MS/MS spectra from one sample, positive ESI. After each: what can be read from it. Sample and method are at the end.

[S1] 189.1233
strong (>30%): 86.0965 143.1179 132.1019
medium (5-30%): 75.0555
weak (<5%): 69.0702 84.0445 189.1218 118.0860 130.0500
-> Ion C8H17N2O3+, likely [M+H]+ of C8H16N2O3; structure open. Class: Carboxylic acids and derivatives. Confidence 0.96. It comes off at 0.5 min.
Ranked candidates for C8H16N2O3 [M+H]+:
Gly-Ile, CCC(C)C(NC(=O)CN)C(=O)O 0.08
Gly-Leu, CC(C)CC(NC(=O)CN)C(=O)O 0.08
other 0.84

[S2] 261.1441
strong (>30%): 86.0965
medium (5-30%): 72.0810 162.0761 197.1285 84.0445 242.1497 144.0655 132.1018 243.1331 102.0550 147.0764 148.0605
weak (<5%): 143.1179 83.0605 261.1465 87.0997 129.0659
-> Ion C11H21N2O5+, likely [M+H]+ of C11H20N2O5; structure open. Class: Carboxylic acids and derivatives. Confidence 0.99. It comes off at 0.6 min.

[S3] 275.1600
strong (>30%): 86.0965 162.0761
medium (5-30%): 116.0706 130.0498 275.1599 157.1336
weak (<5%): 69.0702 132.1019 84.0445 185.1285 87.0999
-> Ion C12H23N2O5+, likely [M+H]+ of C12H22N2O5; structure open. Class: Carboxylic acids and derivatives. Confidence 0.99. It comes off at 0.6 min.

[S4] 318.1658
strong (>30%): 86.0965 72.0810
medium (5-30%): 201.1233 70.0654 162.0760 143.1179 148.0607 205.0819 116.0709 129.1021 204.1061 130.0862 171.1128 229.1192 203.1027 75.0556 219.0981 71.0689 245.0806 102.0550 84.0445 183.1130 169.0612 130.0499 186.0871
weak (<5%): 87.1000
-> Ion C13H24N3O6+, likely [M+H]+ of C13H23N3O6; structure open. Confidence 0.99. It comes off at 0.6 min.

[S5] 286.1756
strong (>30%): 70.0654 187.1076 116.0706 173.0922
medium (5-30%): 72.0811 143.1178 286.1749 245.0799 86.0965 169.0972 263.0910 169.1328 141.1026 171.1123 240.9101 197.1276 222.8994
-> Ion C13H24N3O4+, likely [M+H]+ of C13H23N3O4; structure open. Confidence 0.96. It comes off at 0.6 min.

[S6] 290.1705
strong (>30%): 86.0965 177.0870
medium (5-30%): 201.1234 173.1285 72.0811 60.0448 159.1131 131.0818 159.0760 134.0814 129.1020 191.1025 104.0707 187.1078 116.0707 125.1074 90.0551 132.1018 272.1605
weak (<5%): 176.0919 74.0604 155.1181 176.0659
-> Ion C12H24N3O5+, likely [M+H]+ of C12H23N3O5; structure open. Class: Polypeptides. Confidence 0.94. It comes off at 0.7 min.
Ranked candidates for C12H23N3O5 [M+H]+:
Ile-Ser-Ala, CCC(C)C(N)C(=O)NC(CO)C(=O)NC(C)C(=O)O 0.46
Leu-Ser-Ala, CC(C)CC(N)C(=O)NC(CO)C(=O)NC(C)C(=O)O 0.09
other 0.45

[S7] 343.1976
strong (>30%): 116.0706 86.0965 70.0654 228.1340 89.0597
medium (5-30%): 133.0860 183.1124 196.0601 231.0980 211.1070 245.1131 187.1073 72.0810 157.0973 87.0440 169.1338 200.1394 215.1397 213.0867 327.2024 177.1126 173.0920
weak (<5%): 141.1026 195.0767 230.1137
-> Ion C15H27N4O5+, likely [M+H]+ of C15H26N4O5; structure open. Confidence 0.95. It comes off at 0.7 min.
Ranked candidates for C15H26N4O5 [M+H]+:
Leu-Asn-Pro, CC(C)CC(N)C(=O)NC(CC(N)=O)C(=O)N1CCCC1C(=O)O 0.48
Ile-Asn-Pro, CCC(C)C(N)C(=O)NC(CC(N)=O)C(=O)N1CCCC1C(=O)O 0.03
other 0.49

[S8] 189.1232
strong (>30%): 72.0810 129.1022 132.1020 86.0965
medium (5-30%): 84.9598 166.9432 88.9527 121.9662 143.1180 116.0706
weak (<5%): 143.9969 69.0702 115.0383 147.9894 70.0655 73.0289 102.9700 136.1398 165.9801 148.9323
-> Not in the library, but it fragments like Gly-Val (CC(C)C(NC(=O)CN)C(=O)O) offset by +14.0157 = +CH2. (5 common, 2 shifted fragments) So [M+H]+ of C8H16N2O3. The formula is firmer than the structure. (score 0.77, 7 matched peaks). It comes off at 0.7 min.

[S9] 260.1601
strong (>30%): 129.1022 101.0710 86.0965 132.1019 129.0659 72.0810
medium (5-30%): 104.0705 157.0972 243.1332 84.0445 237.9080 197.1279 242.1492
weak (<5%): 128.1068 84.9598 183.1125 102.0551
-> Ion C11H22N3O4+, likely [M+H]+ of C11H21N3O4; structure open. Class: Carboxylic acids and derivatives. Confidence 0.95. It comes off at 0.7 min.

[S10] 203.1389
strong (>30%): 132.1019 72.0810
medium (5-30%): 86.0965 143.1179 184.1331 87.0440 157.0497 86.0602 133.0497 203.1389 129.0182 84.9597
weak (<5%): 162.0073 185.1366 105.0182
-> Ion C9H19N2O3+, likely [M+H]+ of C9H18N2O3; structure open. Class: Carboxylic acids and derivatives. Confidence 0.95. It comes off at 0.8 min.
Ranked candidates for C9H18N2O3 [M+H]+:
COC(=O)C(NC(=O)C(C)N)C(C)C (in silico) 0.15
other 0.85

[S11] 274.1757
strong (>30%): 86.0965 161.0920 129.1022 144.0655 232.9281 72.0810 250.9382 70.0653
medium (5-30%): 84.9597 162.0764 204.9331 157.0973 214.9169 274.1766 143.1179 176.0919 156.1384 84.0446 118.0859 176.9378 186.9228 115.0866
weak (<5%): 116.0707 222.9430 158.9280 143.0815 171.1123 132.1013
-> Ion C12H24N3O4+, likely [M+H]+ of C12H23N3O4; structure open. Confidence 0.92. It comes off at 0.8 min.
Ranked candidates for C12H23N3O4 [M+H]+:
Ile-Ala-Ala, CCC(C)C(N)C(=O)NC(C)C(=O)NC(C)C(=O)O 0.06
Ala-Ala-Ile, CCC(C)C(NC(=O)C(C)NC(=O)C(C)N)C(=O)O 0.04
other 0.90

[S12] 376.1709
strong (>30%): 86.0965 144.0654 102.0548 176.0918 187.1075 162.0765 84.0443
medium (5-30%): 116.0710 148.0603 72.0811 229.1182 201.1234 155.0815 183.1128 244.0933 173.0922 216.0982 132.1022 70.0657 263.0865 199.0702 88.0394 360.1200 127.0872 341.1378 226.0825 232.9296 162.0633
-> Ion C15H26N3O8+, likely [M+H]+ of C15H25N3O8; structure open. Confidence 0.97. It comes off at 0.8 min.

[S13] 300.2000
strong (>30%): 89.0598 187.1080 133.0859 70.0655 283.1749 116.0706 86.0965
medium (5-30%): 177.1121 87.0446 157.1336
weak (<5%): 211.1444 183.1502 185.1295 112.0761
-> The ion is C12H30NO7+. Confidence 1.00. It comes off at 0.9 min.

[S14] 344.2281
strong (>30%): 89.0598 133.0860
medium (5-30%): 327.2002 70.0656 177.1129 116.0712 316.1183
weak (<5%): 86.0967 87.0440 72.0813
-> heptaethylene glycol, OCCOCCOCCOCCOCCOCCOCCO; C14H30O8, [M+NH4]+. No standard was run. Class: Organooxygen compounds. Confidence 0.93. It comes off at 0.9 min.
Ranked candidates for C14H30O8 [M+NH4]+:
heptaethylene glycol, OCCOCCOCCOCCOCCOCCOCCO 0.93
other 0.07

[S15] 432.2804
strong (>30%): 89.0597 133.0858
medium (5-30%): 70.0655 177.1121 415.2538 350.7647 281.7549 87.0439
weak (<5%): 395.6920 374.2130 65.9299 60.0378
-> The ion is C18H42NO10+. Class: Organooxygen compounds. Confidence 1.00. It comes off at 0.9 min.

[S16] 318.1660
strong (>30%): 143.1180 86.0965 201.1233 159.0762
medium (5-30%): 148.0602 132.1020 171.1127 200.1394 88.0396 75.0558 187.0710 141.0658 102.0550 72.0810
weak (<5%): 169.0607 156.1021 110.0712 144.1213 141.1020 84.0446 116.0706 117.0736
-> Ion C13H24N3O6+, likely [M+H]+ of C13H23N3O6; structure open. Confidence 0.95. It comes off at 1.0 min.

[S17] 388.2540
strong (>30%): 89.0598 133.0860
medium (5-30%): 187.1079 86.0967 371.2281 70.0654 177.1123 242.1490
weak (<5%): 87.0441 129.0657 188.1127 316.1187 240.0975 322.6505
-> The ion is C16H38NO9+. Class: Organooxygen compounds. Confidence 0.99. It comes off at 1.0 min.

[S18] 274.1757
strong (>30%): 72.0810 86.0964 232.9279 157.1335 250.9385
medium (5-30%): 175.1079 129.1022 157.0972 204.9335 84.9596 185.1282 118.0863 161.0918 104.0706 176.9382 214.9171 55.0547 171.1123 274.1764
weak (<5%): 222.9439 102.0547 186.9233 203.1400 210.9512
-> Ion C12H24N3O4+, likely [M+H]+ of C12H23N3O4; structure open. Confidence 0.91. It comes off at 1.0 min.
Ranked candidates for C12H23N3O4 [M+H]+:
Val-Gly-Val, CC(C)C(N)C(=O)NCC(=O)NC(C(=O)O)C(C)C 0.39
Gly-Val-Val, CC(C)C(NC(=O)C(NC(=O)CN)C(C)C)C(=O)O 0.04
other 0.57

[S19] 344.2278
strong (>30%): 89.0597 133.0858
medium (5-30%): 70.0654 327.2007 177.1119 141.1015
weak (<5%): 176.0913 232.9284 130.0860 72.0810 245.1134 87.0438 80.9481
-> The ion is C14H34NO8+. Class: Organooxygen compounds. Confidence 1.00. It comes off at 1.1 min.

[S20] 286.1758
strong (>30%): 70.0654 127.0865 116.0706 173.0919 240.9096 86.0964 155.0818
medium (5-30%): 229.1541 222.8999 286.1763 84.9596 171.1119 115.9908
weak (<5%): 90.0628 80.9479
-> Ion C13H24N3O4+, likely [M+H]+ of C13H23N3O4; structure open. Confidence 0.93. It comes off at 1.2 min.
Ranked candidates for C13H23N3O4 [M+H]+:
Gly-Pro-Ile, CCC(C)C(NC(=O)C1CCCN1C(=O)CN)C(=O)O 0.15
Gly-Pro-Leu, CC(C)CC(NC(=O)C1CCCN1C(=O)CN)C(=O)O 0.10
other 0.75

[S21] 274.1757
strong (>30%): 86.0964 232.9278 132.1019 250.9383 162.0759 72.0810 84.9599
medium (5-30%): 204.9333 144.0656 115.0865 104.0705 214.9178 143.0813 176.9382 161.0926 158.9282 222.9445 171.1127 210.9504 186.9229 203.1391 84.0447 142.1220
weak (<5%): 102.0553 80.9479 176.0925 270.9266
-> Ion C12H24N3O4+, likely [M+H]+ of C12H23N3O4; structure open. Confidence 0.96. It comes off at 1.2 min.

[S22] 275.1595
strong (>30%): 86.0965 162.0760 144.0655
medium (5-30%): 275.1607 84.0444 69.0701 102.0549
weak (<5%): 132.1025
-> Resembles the [M+H]+ spectrum of Leu-Glu (CC(C)CC(N)C(=O)NC(CCC(=O)O)C(=O)O, m/z 261.1445); the precursor differs by +CH2. (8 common, 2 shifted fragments) Likely C12H22N2O5, observed as [M+H]+. Likely change: one more CH2 (methylated form or homolog). The formula is firmer than the structure. It comes off at 1.3 min.

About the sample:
Source given for the study: environmental samples
Acquired on: Q Exactive
Preparation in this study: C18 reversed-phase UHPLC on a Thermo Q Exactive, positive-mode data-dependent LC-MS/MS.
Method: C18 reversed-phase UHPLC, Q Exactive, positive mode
Title: EMP 500 Metabolomics
